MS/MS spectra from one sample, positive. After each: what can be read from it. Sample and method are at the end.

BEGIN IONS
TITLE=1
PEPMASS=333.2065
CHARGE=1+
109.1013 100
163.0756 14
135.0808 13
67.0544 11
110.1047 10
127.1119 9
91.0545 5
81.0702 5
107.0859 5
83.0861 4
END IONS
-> Ion formula C20H29O4+; adduct and structure open. It comes off at 719 s.
Annotated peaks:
67.0544: C5H7+
81.0702: C6H9+
91.0545: C7H7+
107.0859: C8H11+
109.1013: C8H13+
127.1119: C8H15O+
135.0808: C9H11O+ (loss of C11H18O3)
163.0756: C10H11O2+ (loss of C10H18O2)

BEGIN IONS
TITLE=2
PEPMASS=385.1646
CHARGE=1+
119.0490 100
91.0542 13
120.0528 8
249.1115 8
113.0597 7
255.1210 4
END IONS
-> Ion C22H25O6+, likely [M+H]+ of C22H24O6; structure open. It comes off at 753 s.
Annotated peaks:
91.0542: C7H7+
113.0597: C6H9O2+
119.0490: C8H7O+
249.1115: C14H17O4+ (loss of C8H8O2)

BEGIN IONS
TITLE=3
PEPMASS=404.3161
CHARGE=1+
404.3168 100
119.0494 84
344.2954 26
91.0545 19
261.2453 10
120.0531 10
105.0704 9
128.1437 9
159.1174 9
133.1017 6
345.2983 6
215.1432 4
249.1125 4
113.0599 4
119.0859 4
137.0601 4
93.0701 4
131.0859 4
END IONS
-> Ion formula C25H42NO3+; adduct and structure open. It comes off at 766 s.
Annotated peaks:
91.0545: C7H7+
93.0701: C7H9+
105.0704: C8H9+
113.0599: C6H9O2+
119.0494: C8H7O+
119.0859: C9H11+
128.1437: C8H18N+
131.0859: C10H11+
133.1017: C10H13+
137.0601: C8H9O2+
159.1174: C12H15+
215.1432: C15H19O+ (loss of C10H23NO2)
261.2453: C18H31N+•
344.2954: C23H38NO+ (loss of C2H4O2)
404.3168: C25H42NO3+ (precursor)

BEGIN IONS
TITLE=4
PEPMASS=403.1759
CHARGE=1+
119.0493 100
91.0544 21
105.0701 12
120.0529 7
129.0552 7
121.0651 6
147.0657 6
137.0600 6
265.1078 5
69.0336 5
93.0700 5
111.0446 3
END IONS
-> Ion C22H27O7+, likely [M+H]+ of C22H26O7; structure open. It comes off at 778 s.
Annotated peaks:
69.0336: C4H5O+
91.0544: C7H7+
93.0700: C7H9+
105.0701: C8H9+
119.0493: C8H7O+
121.0651: C8H9O+
129.0552: C6H9O3+
137.0600: C8H9O2+
147.0657: C6H11O4+
265.1078: C14H17O5+ (loss of C8H10O2)
Chance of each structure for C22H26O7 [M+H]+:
Cc1ccc(C2OC3COC(c4ccc(CO)cc4)OC3C(C(O)CO)O2)cc1 (in silico), p=0.06
Cc1ccc(C2OCC3OC(c4ccc(CO)cc4)OC(C(O)CO)C3O2)cc1 (in silico), p=0.04
Cc1ccc(C(=O)OCC(O)C(O)C(O)C2COC(c3ccc(C)cc3)O2)cc1 (in silico), p=0.04
other, p=0.86

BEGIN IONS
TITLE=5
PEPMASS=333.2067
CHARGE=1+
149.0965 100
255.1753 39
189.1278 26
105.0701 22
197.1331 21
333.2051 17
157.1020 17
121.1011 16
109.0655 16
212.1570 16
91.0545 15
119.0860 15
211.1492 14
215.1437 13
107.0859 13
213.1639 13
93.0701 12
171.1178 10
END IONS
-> Ion formula C20H29O4+; adduct and structure open. It comes off at 823 s.
Annotated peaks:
91.0545: C7H7+
93.0701: C7H9+
105.0701: C8H9+
107.0859: C8H11+
109.0655: C7H9O+
119.0860: C9H11+
121.1011: C9H13+
149.0965: C10H13O+ (loss of C10H16O3)
157.1020: C12H13+ (loss of C8H16O4)
171.1178: C13H15+ (loss of C7H14O4)
189.1278: C13H17O+ (loss of C7H12O3)
197.1331: C15H17+ (loss of C5H12O4)
211.1492: C16H19+ (loss of C4H10O4)
212.1570: C16H20+•
213.1639: C16H21+ (loss of C4H8O4)
215.1437: C15H19O+ (loss of C5H10O3)
255.1753: C18H23O+ (loss of C2H6O3)
333.2051: C20H29O4+ (precursor)

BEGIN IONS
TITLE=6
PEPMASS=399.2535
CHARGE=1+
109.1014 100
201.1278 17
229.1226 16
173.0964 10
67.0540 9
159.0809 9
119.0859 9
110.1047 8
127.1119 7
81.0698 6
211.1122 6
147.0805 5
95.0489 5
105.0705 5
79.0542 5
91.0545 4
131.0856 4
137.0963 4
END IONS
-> Ion formula C25H35O4+; adduct and structure open. It comes off at 889 s.
Annotated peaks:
67.0540: C5H7+
79.0542: C6H7+
81.0698: C6H9+
91.0545: C7H7+
95.0489: C6H7O+
105.0705: C8H9+
109.1014: C8H13+
119.0859: C9H11+
127.1119: C8H15O+
147.0805: C10H11O+
159.0809: C11H11O+
173.0964: C12H13O+
201.1278: C14H17O+ (loss of C11H18O3)
211.1122: C15H15O+ (loss of C10H20O3)
229.1226: C15H17O2+ (loss of C10H18O2)

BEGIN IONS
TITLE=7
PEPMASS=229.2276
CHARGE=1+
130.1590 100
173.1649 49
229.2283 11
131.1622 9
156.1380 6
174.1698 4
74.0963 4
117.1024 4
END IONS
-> Ion C13H29N2O+, likely [M+H]+ of C13H28N2O; structure open. It comes off at 901 s.
Annotated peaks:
74.0963: C4H12N+ (loss of C9H17NO)
130.1590: C8H20N+ (loss of C5H9NO)
156.1380: C9H18NO+ (loss of C4H11N)
173.1649: C9H21N2O+ (loss of C4H8)
229.2283: C13H29N2O+ (precursor)

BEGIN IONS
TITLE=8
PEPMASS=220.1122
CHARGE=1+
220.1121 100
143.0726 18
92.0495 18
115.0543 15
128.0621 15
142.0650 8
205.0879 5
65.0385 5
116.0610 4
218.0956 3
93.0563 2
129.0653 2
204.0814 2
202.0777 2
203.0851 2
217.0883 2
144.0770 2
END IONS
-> Ion formula C16H14N+; adduct and structure open. It comes off at 937 s.
Annotated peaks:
65.0385: C5H5+ (loss of C11H9N)
92.0495: C6H6N+ (loss of C10H8)
93.0563: C6H7N+•
115.0543: C9H7+ (loss of C7H7N)
116.0610: C9H8+•
128.0621: C10H8+•
142.0650: C10H8N+ (loss of C6H6)
143.0726: C10H9N+•
202.0777: C16H10+•
203.0851: C16H11+ (loss of NH3)
204.0814: C15H10N+ (loss of CH4)
205.0879: C15H11N+•
220.1121: C16H14N+ (precursor)

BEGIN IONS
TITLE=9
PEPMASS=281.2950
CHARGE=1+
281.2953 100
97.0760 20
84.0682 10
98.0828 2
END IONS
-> Ion C18H37N2+, likely [M+H]+ of C18H36N2; structure open. It comes off at 953 s.
Annotated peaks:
97.0760: C5H9N2+ (loss of C13H28)
281.2953: C18H37N2+ (precursor)
Chance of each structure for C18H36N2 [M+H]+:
2-pentadecyl-4,5-dihydro-1H-imidazole, CCCCCCCCCCCCCCCC1=NCCN1, p=0.48
other, p=0.52

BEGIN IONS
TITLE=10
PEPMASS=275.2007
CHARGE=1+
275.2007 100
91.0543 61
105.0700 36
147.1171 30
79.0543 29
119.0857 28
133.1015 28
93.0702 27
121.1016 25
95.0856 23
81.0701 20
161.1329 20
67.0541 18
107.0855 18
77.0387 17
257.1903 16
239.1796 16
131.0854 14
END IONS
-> Ion formula C18H27O2+; adduct and structure open. Class: Fatty Acyls. It comes off at 990 s.
Annotated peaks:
67.0541: C5H7+
77.0387: C6H5+ (loss of C12H22O2)
79.0543: C6H7+ (loss of C12H20O2)
81.0701: C6H9+ (loss of C12H18O2)
91.0543: C7H7+ (loss of C11H20O2)
93.0702: C7H9+ (loss of C11H18O2)
95.0856: C7H11+ (loss of C11H16O2)
105.0700: C8H9+ (loss of C10H18O2)
107.0855: C8H11+ (loss of C10H16O2)
119.0857: C9H11+ (loss of C9H16O2)
121.1016: C9H13+ (loss of C9H14O2)
131.0854: C10H11+ (loss of C8H16O2)
133.1015: C10H13+ (loss of C8H14O2)
147.1171: C11H15+ (loss of C7H12O2)
161.1329: C12H17+ (loss of C6H10O2)
239.1796: C18H23+ (loss of 2 H2O)
257.1903: C18H25O+ (loss of H2O)
275.2007: C18H27O2+ (precursor)

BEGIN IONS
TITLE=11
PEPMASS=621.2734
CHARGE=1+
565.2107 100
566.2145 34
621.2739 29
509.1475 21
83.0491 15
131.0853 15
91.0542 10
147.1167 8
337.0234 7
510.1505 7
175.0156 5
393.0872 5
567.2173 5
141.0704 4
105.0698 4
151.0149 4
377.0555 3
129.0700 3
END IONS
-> Best formula C22H42N6O13 as [M+Na]+; not identified further. It comes off at 999 s.
Annotated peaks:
83.0491: C5H7O+
91.0542: C7H7+
105.0698: C8H9+
131.0853: C10H11+
141.0704: C11H9+
147.1167: C11H15+
509.1475: C14H26N6NaO13+ (loss of C8H16)
565.2107: C18H34N6NaO13+ (loss of C4H8)
621.2739: C22H42N6NaO13+ (precursor)

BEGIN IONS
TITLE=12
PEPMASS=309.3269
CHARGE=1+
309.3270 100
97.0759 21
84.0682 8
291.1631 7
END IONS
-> Ion C20H41N2+, likely [M+H]+ of C20H40N2; structure open. It comes off at 1040 s.
Annotated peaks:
97.0759: C5H9N2+
309.3270: C20H41N2+ (precursor)
Chance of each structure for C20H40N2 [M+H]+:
2-heptadecyl-4,5-dihydro-1H-imidazole, CCCCCCCCCCCCCCCCCC1=NCCN1, p=0.47
2-(15-methylhexadecyl)-4,5-dihydro-1H-imidazole, CC(C)CCCCCCCCCCCCCCC1=NCCN1, p=0.13
other, p=0.40

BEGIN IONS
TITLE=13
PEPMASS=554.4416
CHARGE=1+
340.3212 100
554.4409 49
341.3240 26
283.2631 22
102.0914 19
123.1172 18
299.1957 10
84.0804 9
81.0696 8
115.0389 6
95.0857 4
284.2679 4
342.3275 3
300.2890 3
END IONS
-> Ion formula C32H60NO6+; adduct and structure open. It comes off at 1095 s.
Annotated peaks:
81.0696: C6H9+
84.0804: C5H10N+
95.0857: C7H11+
102.0914: C5H12NO+
115.0389: C5H7O3+
123.1172: C9H15+
283.2631: C18H35O2+
340.3212: C21H42NO2+
554.4409: C32H60NO6+ (precursor)

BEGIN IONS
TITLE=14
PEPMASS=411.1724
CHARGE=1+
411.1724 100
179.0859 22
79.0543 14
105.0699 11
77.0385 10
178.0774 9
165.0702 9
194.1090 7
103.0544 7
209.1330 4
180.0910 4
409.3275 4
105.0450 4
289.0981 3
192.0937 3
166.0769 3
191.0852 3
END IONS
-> Ion C24H28O4P+, likely [M+H]+ of C24H27O4P; structure open. It comes off at 1131 s.
Annotated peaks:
77.0385: C6H5+
79.0543: C6H7+
103.0544: C8H7+
105.0699: C8H9+
165.0702: C13H9+
166.0769: C13H10+•
178.0774: C14H10+•
179.0859: C14H11+
191.0852: C15H11+
192.0937: C15H12+•
194.1090: C15H14+•
209.1330: C16H17+
289.0981: C16H18O3P+ (loss of C8H10O)
411.1724: C24H28O4P+ (precursor)
Chance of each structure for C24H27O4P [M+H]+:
tris(3,5-dimethylphenyl) phosphate, Cc1cc(C)cc(OP(=O)(Oc2cc(C)cc(C)c2)Oc2cc(C)cc(C)c2)c1, p=0.27
tris(2,4-dimethylphenyl) phosphate, Cc1ccc(OP(=O)(Oc2ccc(C)cc2C)Oc2ccc(C)cc2C)c(C)c1, p=0.19
tris(3,4-dimethylphenyl) phosphate, Cc1ccc(OP(=O)(Oc2ccc(C)c(C)c2)Oc2ccc(C)c(C)c2)cc1C, p=0.09
tris(2,6-dimethylphenyl) phosphate, Cc1cccc(C)c1OP(=O)(Oc1c(C)cccc1C)Oc1c(C)cccc1C, p=0.08
tris(2,5-dimethylphenyl) phosphate, Cc1ccc(C)c(OP(=O)(Oc2cc(C)ccc2C)Oc2cc(C)ccc2C)c1, p=0.06
other, p=0.31

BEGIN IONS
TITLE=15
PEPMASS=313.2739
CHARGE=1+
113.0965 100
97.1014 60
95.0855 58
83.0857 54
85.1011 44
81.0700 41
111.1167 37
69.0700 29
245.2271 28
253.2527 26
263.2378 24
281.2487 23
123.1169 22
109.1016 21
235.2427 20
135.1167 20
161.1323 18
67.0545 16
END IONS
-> Ion formula C19H37O3+; adduct and structure open. It comes off at 1139 s.
Annotated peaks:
67.0545: C5H7+
69.0700: C5H9+
81.0700: C6H9+
83.0857: C6H11+
85.1011: C6H13+
95.0855: C7H11+
97.1014: C7H13+
109.1016: C8H13+
111.1167: C8H15+
113.0965: C7H13O+
123.1169: C9H15+ (loss of C10H22O3)
135.1167: C10H15+ (loss of C9H22O3)
161.1323: C12H17+ (loss of C7H20O3)
235.2427: C17H31+ (loss of C2H6O3)
245.2271: C18H29+ (loss of CH8O3)
253.2527: C17H33O+ (loss of C2H4O2)
263.2378: C18H31O+ (loss of CH6O2)
281.2487: C18H33O2+ (loss of CH4O)

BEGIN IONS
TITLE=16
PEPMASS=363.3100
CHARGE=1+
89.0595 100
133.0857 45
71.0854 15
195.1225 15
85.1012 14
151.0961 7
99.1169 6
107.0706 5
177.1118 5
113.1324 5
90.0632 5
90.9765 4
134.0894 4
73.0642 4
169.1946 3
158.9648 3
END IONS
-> Ion formula C20H43O5+; adduct and structure open. It comes off at 1210 s.
Annotated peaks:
71.0854: C5H11+
85.1012: C6H13+
99.1169: C7H15+
107.0706: C4H11O3+
113.1324: C8H17+
151.0961: C6H15O4+
195.1225: C8H19O5+ (loss of C12H24)

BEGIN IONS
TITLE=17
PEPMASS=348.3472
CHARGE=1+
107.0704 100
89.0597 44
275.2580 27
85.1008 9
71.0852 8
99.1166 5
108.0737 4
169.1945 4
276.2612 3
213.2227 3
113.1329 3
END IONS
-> Ion C20H46NO3+, likely [M+NH4]+ of C20H42O3; structure open. Class: Organooxygen compounds. It comes off at 1235 s.
Annotated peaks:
71.0852: C5H11+
85.1008: C6H13+
99.1166: C7H15+
107.0704: C4H11O3+
169.1945: C12H25+ (loss of C8H21NO3)
275.2580: C16H35O3+ (loss of C4H11N)

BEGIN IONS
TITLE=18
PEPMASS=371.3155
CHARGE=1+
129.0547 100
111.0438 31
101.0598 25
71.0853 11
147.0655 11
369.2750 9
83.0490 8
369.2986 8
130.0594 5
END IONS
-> [M+H]+, C22H42O4, CCC(CCCC)COC(=O)CCCCC(=O)OCC(CC)CCCC, Di(2-ethylhexyl) adipate [level 2]. It comes off at 1252 s.
Annotated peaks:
71.0853: C5H11+
83.0490: C5H7O+
101.0598: C5H9O2+
111.0438: C6H7O2+
129.0547: C6H9O3+
147.0655: C6H11O4+

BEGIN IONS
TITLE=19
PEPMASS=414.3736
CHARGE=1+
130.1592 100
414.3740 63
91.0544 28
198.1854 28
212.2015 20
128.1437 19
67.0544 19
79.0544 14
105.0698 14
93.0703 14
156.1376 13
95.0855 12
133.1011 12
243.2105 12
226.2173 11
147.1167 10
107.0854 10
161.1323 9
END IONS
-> Ion C28H48NO+, likely [M+H]+ of C28H47NO; structure open. It comes off at 1268 s.
Annotated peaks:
67.0544: C5H7+
79.0544: C6H7+
91.0544: C7H7+
93.0703: C7H9+
95.0855: C7H11+
105.0698: C8H9+
107.0854: C8H11+
128.1437: C8H18N+
130.1592: C8H20N+
133.1011: C10H13+
147.1167: C11H15+
156.1376: C9H18NO+
161.1323: C12H17+
198.1854: C12H24NO+
212.2015: C13H26NO+
226.2173: C14H28NO+ (loss of C14H20)
243.2105: C18H27+ (loss of C10H21NO)
414.3740: C28H48NO+ (precursor)
Chance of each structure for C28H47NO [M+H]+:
CCC=CCC=CCC=CCC=CCC=CCCCC(=O)N(CCCC)CCCC (in silico), p=0.14
CCC=CCC=CCC=CCC=CCC=CCCCC(=O)NCCCCCCCC (in silico), p=0.06
other, p=0.80

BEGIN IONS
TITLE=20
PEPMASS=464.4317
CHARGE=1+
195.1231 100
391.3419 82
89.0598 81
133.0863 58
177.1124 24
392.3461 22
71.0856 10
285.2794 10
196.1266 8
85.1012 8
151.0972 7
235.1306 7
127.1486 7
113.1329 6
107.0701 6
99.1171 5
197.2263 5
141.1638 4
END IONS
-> Ion C26H58NO5+, likely [M+NH4]+ of C26H54O5; structure open. It comes off at 1283 s.
Annotated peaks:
71.0856: C5H11+
85.1012: C6H13+
99.1171: C7H15+
107.0701: C4H11O3+
113.1329: C8H17+
127.1486: C9H19+
141.1638: C10H21+
151.0972: C6H15O4+
195.1231: C8H19O5+
197.2263: C14H29+
391.3419: C22H47O5+ (loss of C4H11N)
Chance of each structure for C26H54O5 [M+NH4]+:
2-[2-[2-(2-octadecoxyethoxy)ethoxy]ethoxy]ethanol, CCCCCCCCCCCCCCCCCCOCCOCCOCCOCCO, p=0.09
CCCCCCCCCCCCCCOCCOCCOCCOCCOC(C)(C)C (in silico), p=0.03
other, p=0.88

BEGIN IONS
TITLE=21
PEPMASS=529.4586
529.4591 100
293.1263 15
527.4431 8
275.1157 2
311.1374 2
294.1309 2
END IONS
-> Unknown. It comes off at 1340 s.

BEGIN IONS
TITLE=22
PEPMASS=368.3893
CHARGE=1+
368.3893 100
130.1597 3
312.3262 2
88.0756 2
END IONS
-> Ion C24H50NO+, likely [M+H]+ of C24H49NO; structure open. Class: Fatty Acyls. It comes off at 1370 s.
Annotated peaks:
88.0756: C4H10NO+
130.1597: C8H20N+
312.3262: C20H42NO+ (loss of C4H8)
368.3893: C24H50NO+ (precursor)
Chance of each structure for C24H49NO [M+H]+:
N,N-dibutylhexadecanamide, CCCCCCCCCCCCCCCC(=O)N(CCCC)CCCC, p=0.18
N-octylhexadecanamide, CCCCCCCCCCCCCCCC(=O)NCCCCCCCC, p=0.07
other, p=0.75

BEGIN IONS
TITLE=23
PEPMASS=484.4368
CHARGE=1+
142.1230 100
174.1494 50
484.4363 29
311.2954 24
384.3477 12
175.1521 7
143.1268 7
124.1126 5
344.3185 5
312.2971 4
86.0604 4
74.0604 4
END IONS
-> Best ion formula, uncertain: C29H58NO4+. Class: Fatty Acyls. It comes off at 1377 s.
Annotated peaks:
124.1126: C8H14N+
142.1230: C8H16NO+
174.1494: C9H20NO2+
311.2954: C20H39O2+ (loss of C9H19NO2)
344.3185: C20H42NO3+ (loss of C9H16O)
384.3477: C23H46NO3+ (loss of C6H12O)
484.4363: C29H58NO4+ (precursor)

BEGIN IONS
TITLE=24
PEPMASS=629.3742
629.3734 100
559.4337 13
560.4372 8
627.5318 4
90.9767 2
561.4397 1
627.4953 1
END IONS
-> No confident match or formula. It comes off at 1388 s.

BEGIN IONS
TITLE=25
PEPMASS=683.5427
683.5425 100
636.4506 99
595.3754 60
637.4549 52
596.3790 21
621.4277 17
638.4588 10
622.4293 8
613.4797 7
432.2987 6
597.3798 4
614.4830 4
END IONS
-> No annotation. It comes off at 1439 s.

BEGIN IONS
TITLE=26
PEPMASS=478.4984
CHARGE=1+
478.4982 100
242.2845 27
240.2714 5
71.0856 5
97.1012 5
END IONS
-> Ion formula C32H64NO+; adduct and structure open. It comes off at 1573 s.
Annotated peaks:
71.0856: C5H11+
97.1012: C7H13+
242.2845: C16H36N+
478.4982: C32H64NO+ (precursor)
Chance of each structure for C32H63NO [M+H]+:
N-[(Z)-hexadec-9-enyl]hexadecanamide, CCCCCCC=CCCCCCCCCNC(=O)CCCCCCCCCCCCCCC, p=0.23
other, p=0.77

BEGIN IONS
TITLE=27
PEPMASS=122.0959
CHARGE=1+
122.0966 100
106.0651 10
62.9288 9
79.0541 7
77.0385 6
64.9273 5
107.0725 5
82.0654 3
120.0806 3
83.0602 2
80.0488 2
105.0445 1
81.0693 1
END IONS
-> Ion C8H12N+, likely [M+H]+ of C8H11N; structure open. It comes off at 1612 s.
Annotated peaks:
77.0385: C6H5+ (loss of C2H7N)
79.0541: C6H7+ (loss of C2H5N)
80.0488: C5H6N+ (loss of C3H6)
81.0693: C6H9+ (loss of C2H3N)
82.0654: C5H8N+ (loss of C3H4)
106.0651: C7H8N+ (loss of CH4)
107.0725: C7H9N+•
122.0966: C8H12N+ (precursor)
Chance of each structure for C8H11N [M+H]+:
2,4,6-Trimethylpyridine, Cc1cc(C)nc(C)c1, p=0.21
2,3,6-trimethylpyridine, Cc1ccc(C)c(C)n1, p=0.03
other, p=0.76

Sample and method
Organism: Pseudo-nitzschia multistriata
Acquired on: Bruker Daltonics maXis series
Preparation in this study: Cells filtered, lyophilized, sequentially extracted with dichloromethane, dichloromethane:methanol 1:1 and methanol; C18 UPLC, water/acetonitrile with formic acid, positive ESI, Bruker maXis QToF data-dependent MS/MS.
This injection: material: cell pellet endo-metabolites; medium: artificial sea water
Title: MetaboLights MTBLS1714 - GNPS A metabolomics exploration of the sexual phase in the marine diatom Pseudo-nitzschia multistriata
